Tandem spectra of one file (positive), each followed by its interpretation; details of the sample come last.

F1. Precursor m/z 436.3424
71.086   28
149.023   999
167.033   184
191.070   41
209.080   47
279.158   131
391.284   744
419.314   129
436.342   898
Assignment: Ion C26H46NO4+, likely [M+NH4]+ of C26H42O4; structure open. Class: Benzene and substituted derivatives. Confidence 0.94. Elutes at 304 s.
Fragment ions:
- 149.023: C8H5O3+
- 167.033: C8H7O4+
- 191.070: C11H11O3+
- 209.080: C11H13O4+
- 279.158: C16H23O4+
- 391.284: C24H39O4+ loss of C2H7N
- 419.314: C26H43O4+ loss of NH3
- 436.342: C26H46NO4+ (precursor)

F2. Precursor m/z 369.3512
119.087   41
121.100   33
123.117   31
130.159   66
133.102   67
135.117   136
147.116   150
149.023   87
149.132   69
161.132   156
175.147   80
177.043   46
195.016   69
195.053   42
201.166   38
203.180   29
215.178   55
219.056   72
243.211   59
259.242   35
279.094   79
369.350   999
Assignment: Ion formula C27H45+; adduct and structure open. Class: Steroids and steroid derivatives. Confidence 0.98. Elutes at 668 s.
Fragment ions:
- 121.100: C9H13+
- 123.117: C9H15+
- 133.102: C10H13+
- 135.117: C10H15+
- 147.116: C11H15+
- 149.132: C11H17+
- 161.132: C12H17+
- 175.147: C13H19+
- 203.180: C15H23+
- 215.178: C16H23+
- 243.211: C18H27+
- 259.242: C19H31+
- 369.350: C27H45+ (precursor)

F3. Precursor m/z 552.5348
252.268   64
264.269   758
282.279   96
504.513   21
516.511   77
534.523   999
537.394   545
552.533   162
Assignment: Level 3: Cer 18:1;O2/17:0 | C35H69NO3 | [M+H]+. Elutes at 444 s.
Fragment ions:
- 252.268: C17H34N+
- 264.269: C18H34N+
- 282.279: C18H36NO+
- 516.511: C35H66NO+ loss of 2 H2O
- 534.523: C35H68NO2+ loss of H2O
- 552.533: C35H70NO3+ (precursor)

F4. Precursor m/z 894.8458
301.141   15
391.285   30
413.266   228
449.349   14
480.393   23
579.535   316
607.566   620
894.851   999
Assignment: [M+NH4]+ of TG 53:0, C56H108O6 (rule-based lipid annotation). Sum composition; the individual chains are not resolved. Elutes at 667 s.
Fragment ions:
- 391.285: C24H39O4+
- 579.535: C37H71O4+
- 607.566: C39H75O4+
- 894.851: C56H112NO6+ (precursor)

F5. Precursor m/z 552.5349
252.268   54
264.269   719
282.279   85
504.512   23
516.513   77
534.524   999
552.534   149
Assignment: Fragments are those of a ceramide. Mass fits Cer 18:1;O2/17:0, C35H69NO3, as [M+H]+. Elutes at 424 s.
Fragment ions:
- 252.268: C17H34N+
- 264.269: C18H34N+
- 282.279: C18H36NO+
- 516.513: C35H66NO+ loss of 2 H2O
- 534.524: C35H68NO2+ loss of H2O
- 552.534: C35H70NO3+ (precursor)

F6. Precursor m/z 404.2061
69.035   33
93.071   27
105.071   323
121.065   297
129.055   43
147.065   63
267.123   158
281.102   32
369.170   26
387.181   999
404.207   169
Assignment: Ion C22H30NO6+, likely [M+NH4]+ of C22H26O6; structure open. Confidence 0.99. Elutes at 29 s.
Ranked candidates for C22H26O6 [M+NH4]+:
- 0.47 Cc1ccc(C2OC3COC(c4ccc(C)cc4)OC3C(C(O)CO)O2)cc1
- 0.06 Cc1cccc(C2OC3COC(c4cccc(C)c4)OC3C(C(O)CO)O2)c1
- 0.05 Cc1ccccc1C1OC2COC(c3ccccc3C)OC2C(C(O)CO)O1
- 0.04 Cc1ccc(C2OCC(C3OC(c4ccc(C)cc4)OC3C(O)CO)O2)cc1
- 0.38 none of these
Fragment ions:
- 105.071: C8H9+
- 121.065: C8H9O+
- 129.055: C6H9O3+
- 147.065: C6H11O4+
- 267.123: C14H19O5+
- 387.181: C22H27O6+ loss of NH3
- 404.207: C22H30NO6+ (precursor)

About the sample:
Study design: Human plasma lipidomics after dietary interventions: a saturated versus monounsaturated fat diet for 4 weeks, or overfeeding for 2 weeks. Runs are mostly individual plasma samples plus reference pooled samples.
Sample metadata: run type: pooled QC
Project: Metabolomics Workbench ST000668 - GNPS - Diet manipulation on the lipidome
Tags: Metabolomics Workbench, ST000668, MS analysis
